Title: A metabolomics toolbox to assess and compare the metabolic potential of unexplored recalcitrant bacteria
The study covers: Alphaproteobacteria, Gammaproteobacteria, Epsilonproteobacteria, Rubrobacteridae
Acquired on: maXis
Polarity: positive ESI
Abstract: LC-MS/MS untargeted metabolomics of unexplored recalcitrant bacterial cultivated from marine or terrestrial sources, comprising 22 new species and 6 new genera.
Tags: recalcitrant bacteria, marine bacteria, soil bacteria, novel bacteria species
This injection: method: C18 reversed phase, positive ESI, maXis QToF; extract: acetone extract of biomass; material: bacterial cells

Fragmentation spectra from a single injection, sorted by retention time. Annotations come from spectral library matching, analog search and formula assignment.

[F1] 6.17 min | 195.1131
#1 70.065 [418] [C4H8N+]
#2 98.060 [256] [C5H8NO+]
#3 138.128 [122]
#4 195.113 [999] [C10H15N2O2+ (precursor)]
Composition C10H15N2O2+; not identified further. Estimated probability 1.00.

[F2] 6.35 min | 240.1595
#1 81.070 [50] [C6H9+]
#2 86.097 [45] [C5H12N+]
#3 91.055 [82] [C7H7+]
#4 107.085 [42] [C8H11+]
#5 108.081 [104] [C7H10N+]
#6 134.096 [41] [C9H12N+]
#7 142.086 [46] [C7H12NO2+]
#8 179.130 [65] [C11H17NO+•]
#9 180.138 [49] [C11H18NO+]
#10 184.096 [65] [C9H14NO3+]
#11 194.154 [108] [C12H20NO+]
#12 197.129 [44]
#13 222.149 [242] [C13H20NO2+]
#14 225.124 [39]
#15 240.160 [999] [C13H22NO3+ (precursor)]
Composition C13H22NO3+; not identified further. Estimated probability 0.98.

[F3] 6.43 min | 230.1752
#1 70.065 [40]
#2 86.096 [107] [C5H12N+]
#3 126.128 [175] [C8H16N+]
#4 132.102 [59] [C6H14NO2+]
#5 172.134 [999] [C9H18NO2+]
#6 173.137 [110]
Ion C12H24NO3+, likely [M+H]+ of C12H23NO3; structure open. Estimated probability 0.95.
Ranked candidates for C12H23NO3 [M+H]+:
  4-methyl-2-[(2-methyl-4-oxopentan-2-yl)amino]pentanoic acid, CC(=O)CC(C)(C)NC(CC(C)C)C(=O)O: 8%
  CCC(C)C(NC(C)(C)CC(C)=O)C(=O)O (in silico): 5%
  other: 87%

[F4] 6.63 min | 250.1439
#1 77.038 [39]
#2 79.054 [83] [C6H7+]
#3 91.055 [100] [C7H7+]
#4 103.055 [145] [C8H7+]
#5 105.070 [99] [C8H9+]
#6 117.058 [36]
#7 118.065 [39]
#8 120.081 [215] [C8H10N+]
#9 128.062 [49]
#10 129.070 [42] [C10H9+]
#11 130.066 [33]
#12 131.072 [33]
#13 146.097 [667] [C10H12N+]
#14 147.100 [96]
#15 164.108 [44] [C10H14NO+]
#16 192.102 [999] [C11H14NO2+]
#17 193.106 [112]
Composition C14H20NO3+; not identified further. Estimated probability 1.00.

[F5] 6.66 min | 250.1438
#1 77.038 [37]
#2 79.054 [70] [C6H7+]
#3 91.054 [104] [C7H7+]
#4 103.054 [139] [C8H7+]
#5 105.070 [69] [C8H9+]
#6 117.057 [38]
#7 118.065 [47] [C8H8N+]
#8 120.081 [150] [C8H10N+]
#9 121.084 [22]
#10 128.062 [49]
#11 129.069 [42] [C10H9+]
#12 130.065 [28]
#13 131.073 [27]
#14 146.096 [642] [C10H12N+]
#15 147.100 [65]
#16 164.107 [39]
#17 192.102 [999] [C11H14NO2+]
#18 193.105 [121]
Composition C14H20NO3+; not identified further. Estimated probability 1.00.

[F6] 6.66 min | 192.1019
#1 77.039 [187] [C6H5+]
#2 79.054 [104] [C6H7+]
#3 91.054 [212] [C7H7+]
#4 103.054 [188] [C8H7+]
#5 105.045 [51]
#6 105.070 [106] [C8H9+]
#7 107.049 [56]
#8 117.057 [42]
#9 118.066 [67] [C8H8N+]
#10 120.081 [257] [C8H10N+]
#11 128.062 [67]
#12 129.070 [45] [C10H9+]
#13 130.065 [61]
#14 131.049 [56]
#15 136.075 [30]
#16 146.097 [999] [C10H12N+]
#17 147.100 [95]
#18 192.102 [71] [C11H14NO2+ (precursor)]
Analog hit: 2-Hydroxy-N-phenylpropanamide | CC(O)C(=O)Nc1ccccc1 | [M+H]+ | delta +26.0157 | +C2H2. (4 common, 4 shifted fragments) Ion C11H14NO2+, neutral C11H13NO2. The scaffold is a hypothesis. Co-elutes with F4, which gives this ion as a fragment: possibly formed in the source.

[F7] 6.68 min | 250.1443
#1 77.039 [36]
#2 79.054 [77] [C6H7+]
#3 91.055 [96] [C7H7+]
#4 103.054 [142] [C8H7+]
#5 105.070 [73] [C8H9+]
#6 117.058 [40]
#7 118.065 [46] [C8H8N+]
#8 120.081 [174] [C8H10N+]
#9 128.062 [40]
#10 129.070 [42] [C10H9+]
#11 130.065 [28]
#12 131.073 [31]
#13 146.097 [682] [C10H12N+]
#14 147.100 [69]
#15 164.107 [41] [C10H14NO+]
#16 192.102 [999] [C11H14NO2+]
#17 193.106 [129]
Composition C14H20NO3+; not identified further. Estimated probability 1.00.

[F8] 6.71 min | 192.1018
#1 77.038 [139] [C6H5+]
#2 79.054 [92] [C6H7+]
#3 91.054 [175] [C7H7+]
#4 103.054 [204] [C8H7+]
#5 105.045 [43]
#6 105.070 [94] [C8H9+]
#7 107.049 [44]
#8 117.057 [45]
#9 118.065 [67] [C8H8N+]
#10 120.081 [239] [C8H10N+]
#11 128.063 [37]
#12 129.070 [75] [C10H9+]
#13 130.065 [71]
#14 131.049 [45]
#15 131.073 [25]
#16 146.096 [999] [C10H12N+]
#17 147.100 [114]
#18 192.102 [53] [C11H14NO2+ (precursor)]
Level 3: related to the [M+H]+ ion of 2-Hydroxy-N-phenylpropanamide, CC(O)C(=O)Nc1ccccc1, with +C2H2 (+26.0157 Da). (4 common, 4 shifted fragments) Ion C11H14NO2+, neutral C11H13NO2. The scaffold is a hypothesis. Possibly an in-source product of F5.

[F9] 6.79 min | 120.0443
#1 65.038 [255] [C5H5+]
#2 92.050 [999] [C6H6N+]
#3 93.053 [63]
#4 120.044 [794] [C7H6NO+ (precursor)]
Composition C7H6NO+; not identified further. Estimated probability 1.00.

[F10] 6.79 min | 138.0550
#1 65.038 [200] [C5H5+]
#2 92.049 [203] [C6H6N+]
#3 120.044 [999] [C7H6NO+]
#4 121.048 [79]
[M+H]+ of 2-Aminobenzoic acid (C7H7NO2); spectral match. c1cccc(C(=O)O)c1N

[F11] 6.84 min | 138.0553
#1 65.039 [175] [C5H5+]
#2 92.050 [200] [C6H6N+]
#3 120.045 [999] [C7H6NO+]
#4 121.048 [71]
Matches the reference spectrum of 2-Aminobenzoic acid. Formula C7H7NO2, ion [M+H]+, structure Nc1ccccc1C(=O)O.

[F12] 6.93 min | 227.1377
#1 68.049 [122] [C4H6N+]
#2 70.065 [12] [C4H8N+]
#3 72.044 [26] [C3H6NO+]
#4 80.049 [16] [C5H6N+]
#5 86.060 [276] [C4H8NO+]
#6 86.096 [159] [C5H12N+]
#7 87.063 [13]
#8 114.055 [80] [C5H8NO2+]
#9 114.091 [38] [C6H12NO+]
#10 136.112 [36] [C9H14N+]
#11 153.139 [22] [C9H17N2+]
#12 170.069 [14]
#13 181.134 [13] [C10H17N2O+]
#14 199.144 [117] [C10H19N2O2+]
#15 200.147 [12]
#16 210.113 [18] [C11H16NO3+]
#17 227.139 [999] [C11H19N2O3+ (precursor)]
[M+H]+, C11H18N2O3, CC(C)CC1NC(=O)C2CC(O)CN2C1=O, cyclo(L-Leu-L-4-Hyp) [level 2] Isomers are not excluded.

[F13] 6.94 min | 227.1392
#1 68.049 [113] [C4H6N+]
#2 70.065 [11]
#3 72.044 [28] [C3H6NO+]
#4 80.050 [10] [C5H6N+]
#5 86.060 [287] [C4H8NO+]
#6 86.096 [238] [C5H12N+]
#7 87.063 [13]
#8 87.100 [12]
#9 114.055 [88] [C5H8NO2+]
#10 114.091 [48] [C6H12NO+]
#11 136.112 [53] [C9H14N+]
#12 143.082 [18] [C6H11N2O2+]
#13 153.139 [32] [C9H17N2+]
#14 170.069 [12]
#15 181.133 [19] [C10H17N2O+]
#16 199.144 [131] [C10H19N2O2+]
#17 200.146 [18]
#18 227.139 [999] [C11H19N2O3+ (precursor)]
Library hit: cyclo(L-Leu-L-4-Hyp); C11H18N2O3; [M+H]+; CC(C)CC1NC(=O)C2CC(O)CN2C1=O. Isomers are not excluded.

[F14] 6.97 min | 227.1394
#1 68.049 [130] [C4H6N+]
#2 70.065 [11]
#3 72.044 [29] [C3H6NO+]
#4 86.060 [310] [C4H8NO+]
#5 86.096 [232] [C5H12N+]
#6 87.064 [12]
#7 87.100 [12]
#8 114.055 [75] [C5H8NO2+]
#9 114.092 [46] [C6H12NO+]
#10 136.112 [47] [C9H14N+]
#11 143.082 [12] [C6H11N2O2+]
#12 153.139 [47] [C9H17N2+]
#13 181.098 [13]
#14 181.134 [35] [C10H17N2O+]
#15 199.145 [114] [C10H19N2O2+]
#16 200.148 [12]
#17 210.113 [13] [C11H16NO3+]
#18 227.140 [999] [C11H19N2O3+ (precursor)]
Neutral formula C11H18N2O3 ([M+H]+); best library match cyclo(L-Leu-L-4-Hyp), SMILES CC(C)CC1NC(=O)C2CC(O)CN2C1=O. Regioisomers cannot be ruled out by MS2.

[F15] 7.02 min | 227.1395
#1 68.049 [432] [C4H6N+]
#2 70.065 [70] [C4H8N+]
#3 72.044 [33] [C3H6NO+]
#4 86.060 [544] [C4H8NO+]
#5 86.097 [818] [C5H12N+]
#6 87.064 [32]
#7 87.100 [41]
#8 114.055 [67] [C5H8NO2+]
#9 114.092 [46] [C6H12NO+]
#10 124.113 [49] [C8H14N+]
#11 136.112 [36] [C9H14N+]
#12 153.139 [353] [C9H17N2+]
#13 154.142 [33]
#14 181.134 [443] [C10H17N2O+]
#15 182.138 [55]
#16 199.145 [122] [C10H19N2O2+]
#17 209.130 [95] [C11H17N2O2+]
#18 227.140 [999] [C11H19N2O3+ (precursor)]
Composition C11H19N2O3+; not identified further. Likely class: Carboxylic acids and derivatives. Estimated probability 1.00.

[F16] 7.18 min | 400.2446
#1 70.065 [126] [C4H8N+]
#2 86.097 [79] [C5H12N+]
#3 132.066 [44] [C5H10NO3+]
#4 183.149 [999] [C10H19N2O+]
#5 184.152 [118]
#6 211.145 [842] [C11H19N2O2+]
#7 212.149 [97]
#8 342.203 [164] [C16H28N3O5+]
Ion C19H34N3O6+, likely [M+H]+ of C19H33N3O6; structure open. Estimated probability 0.93.

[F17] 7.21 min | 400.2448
#1 70.065 [221] [C4H8N+]
#2 86.096 [119] [C5H12N+]
#3 98.060 [67] [C5H8NO+]
#4 132.066 [102] [C5H10NO3+]
#5 183.149 [999] [C10H19N2O+]
#6 184.153 [121]
#7 211.144 [926] [C11H19N2O2+]
#8 212.148 [101]
#9 342.202 [217] [C16H28N3O5+]
#10 343.206 [39]
Ion C19H34N3O6+, likely [M+H]+ of C19H33N3O6; structure open. Estimated probability 0.93.

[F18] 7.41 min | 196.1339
#1 94.065 [100] [C6H8N+]
#2 95.075 [49]
#3 110.096 [87] [C7H12N+]
#4 112.076 [230] [C6H10NO+]
#5 138.092 [999] [C8H12NO+]
#6 139.095 [122]
#7 178.124 [84] [C11H16NO+]
#8 196.134 [606] [C11H18NO2+ (precursor)]
Composition C11H18NO2+; not identified further. Estimated probability 0.99.

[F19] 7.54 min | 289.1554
#1 91.054 [59]
#2 115.054 [79]
#3 118.065 [367] [C8H8N+]
#4 130.065 [498] [C9H8N+]
#5 131.069 [62]
#6 132.081 [100] [C9H10N+]
#7 143.073 [144] [C10H9N+•]
#8 144.081 [154] [C10H10N+]
#9 146.061 [185] [C9H8NO+]
#10 158.082 [66]
#11 158.097 [523] [C11H12N+]
#12 159.100 [67]
#13 168.081 [68] [C12H10N+]
#14 188.071 [999] [C11H10NO2+]
#15 189.074 [103]
#16 214.086 [348] [C13H12NO2+]
#17 231.113 [595] [C13H15N2O2+]
#18 232.117 [98]
C16H20N2O3, [M+H]+: c1(CC(NC(C)CC(C)=O)C(=O)O)c[nH]c2ccccc12 or an isomer (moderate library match).

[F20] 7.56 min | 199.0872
#1 127.055 [74] [C10H7+]
#2 128.050 [61] [C9H6N+]
#3 145.065 [21]
#4 153.057 [43]
#5 154.065 [184] [C11H8N+]
#6 155.061 [173] [C10H7N2+]
#7 156.064 [21]
#8 179.061 [58]
#9 180.067 [23]
#10 181.076 [999] [C12H9N2+]
#11 182.079 [141]
#12 199.087 [313] [C12H11N2O+ (precursor)]
Ion C12H11N2O+, likely [M+H]+ of C12H10N2O; structure open. Estimated probability 0.99.
Ranked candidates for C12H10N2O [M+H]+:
  OCc1nccc2c1[nH]c1ccccc12: 19%
  9H-pyrido[3,4-b]indol-3-ylmethanol, OCc1cc2c(cn1)[nH]c1ccccc12: 12%
  other: 69%

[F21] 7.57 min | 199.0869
#1 127.055 [68] [C10H7+]
#2 128.050 [74] [C9H6N+]
#3 153.058 [46]
#4 154.066 [200] [C11H8N+]
#5 155.061 [159] [C10H7N2+]
#6 179.060 [41]
#7 180.067 [25]
#8 181.076 [999] [C12H9N2+]
#9 182.080 [151]
#10 199.087 [344] [C12H11N2O+ (precursor)]
Ion C12H11N2O+, likely [M+H]+ of C12H10N2O; structure open. Estimated probability 0.99.
Ranked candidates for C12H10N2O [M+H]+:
  OCc1nccc2c1[nH]c1ccccc12: 19%
  9H-pyrido[3,4-b]indol-3-ylmethanol, OCc1cc2c(cn1)[nH]c1ccccc12: 12%
  other: 69%

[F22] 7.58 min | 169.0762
#1 89.039 [31]
#2 114.047 [12]
#3 115.055 [388] [C9H7+]
#4 116.058 [40]
#5 140.050 [20] [C10H6N+]
#6 141.057 [25]
#7 142.065 [23] [C10H8N+]
#8 167.061 [12]
#9 169.076 [999] [C11H9N2+ (precursor)]
Neutral formula C11H8N2 ([M+H]+); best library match Norharman, SMILES c1ccc2c(c1)[nH]c1cnccc12.

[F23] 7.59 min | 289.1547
#1 115.054 [114]
#2 117.057 [65]
#3 118.065 [460] [C8H8N+]
#4 130.065 [466] [C9H8N+]
#5 131.070 [65]
#6 132.081 [128] [C9H10N+]
#7 142.065 [73]
#8 143.073 [184] [C10H9N+•]
#9 144.080 [140] [C10H10N+]
#10 146.061 [202] [C9H8NO+]
#11 158.081 [74]
#12 158.097 [535] [C11H12N+]
#13 159.100 [81]
#14 188.071 [999] [C11H10NO2+]
#15 189.074 [116]
#16 214.087 [409] [C13H12NO2+]
#17 231.114 [513] [C13H15N2O2+]
#18 232.116 [94]
Level 3: C16H20N2O3 | [M+H]+ | CC(=O)CC(C)NC(Cc1c[nH]c2ccccc12)C(=O)O or isomer

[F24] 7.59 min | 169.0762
#1 89.039 [24]
#2 114.046 [6]
#3 115.054 [261] [C9H7+]
#4 116.057 [29]
#5 140.050 [18] [C10H6N+]
#6 141.057 [21]
#7 142.065 [15] [C10H8N+]
#8 167.060 [7]
#9 169.076 [999] [C11H9N2+ (precursor)]
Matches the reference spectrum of Norharman. Formula C11H8N2, ion [M+H]+, structure c1ccc2c(c1)[nH]c1cnccc12.

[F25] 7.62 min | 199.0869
#1 127.055 [84] [C10H7+]
#2 128.050 [75] [C9H6N+]
#3 145.065 [23]
#4 153.058 [36]
#5 154.066 [232] [C11H8N+]
#6 155.061 [169] [C10H7N2+]
#7 179.061 [46]
#8 180.068 [20]
#9 181.077 [999] [C12H9N2+]
#10 182.080 [148]
#11 199.087 [351] [C12H11N2O+ (precursor)]
Ion C12H11N2O+, likely [M+H]+ of C12H10N2O; structure open. Estimated probability 0.99.
Ranked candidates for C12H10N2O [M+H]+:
  OCc1nccc2c1[nH]c1ccccc12: 19%
  9H-pyrido[3,4-b]indol-3-ylmethanol, OCc1cc2c(cn1)[nH]c1ccccc12: 12%
  other: 69%

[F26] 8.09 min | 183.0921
#1 89.039 [21] [C7H5+]
#2 114.047 [6]
#3 115.055 [275] [C9H7+]
#4 116.057 [31]
#5 128.063 [6]
#6 140.050 [14] [C10H6N+]
#7 141.058 [17]
#8 142.065 [11] [C10H8N+]
#9 154.066 [13] [C11H8N+]
#10 168.069 [29] [C11H8N2+•]
#11 181.076 [19]
#12 183.092 [999] [C12H11N2+ (precursor)]
C12H10N2, seen as [M+H]+. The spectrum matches Harman, Cc1nccc2c1[nH]c1ccccc12 (MSI level 2). Isomers are not excluded.

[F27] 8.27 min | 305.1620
#1 85.065 [83] [C5H9O+]
#2 94.040 [28]
#3 110.035 [62] [C4H4N3O+]
#4 119.036 [52] [C5H3N4+]
#5 137.046 [999] [C5H5N4O+]
#6 138.048 [72]
#7 221.104 [857] [C10H13N4O2+]
#8 222.107 [94]
#9 305.162 [308] [C15H21N4O3+ (precursor)]
Ion C15H21N4O3+, likely [M+H]+ of C15H20N4O3; structure open. Estimated probability 0.96.

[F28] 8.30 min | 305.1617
#1 85.065 [49] [C5H9O+]
#2 110.035 [71] [C4H4N3O+]
#3 119.035 [32]
#4 137.046 [999] [C5H5N4O+]
#5 138.049 [74]
#6 221.103 [842] [C10H13N4O2+]
#7 222.106 [115]
#8 305.161 [294] [C15H21N4O3+ (precursor)]
Ion C15H21N4O3+, likely [M+H]+ of C15H20N4O3; structure open. Estimated probability 0.96.

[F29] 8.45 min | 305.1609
#1 85.064 [44] [C5H9O+]
#2 94.040 [35]
#3 110.035 [61] [C4H4N3O+]
#4 119.035 [49] [C5H3N4+]
#5 137.046 [999] [C5H5N4O+]
#6 138.048 [71]
#7 221.103 [418] [C10H13N4O2+]
#8 222.106 [53]
#9 305.161 [196] [C15H21N4O3+ (precursor)]
Ion C15H21N4O3+, likely [M+H]+ of C15H20N4O3; structure open. Estimated probability 0.96.
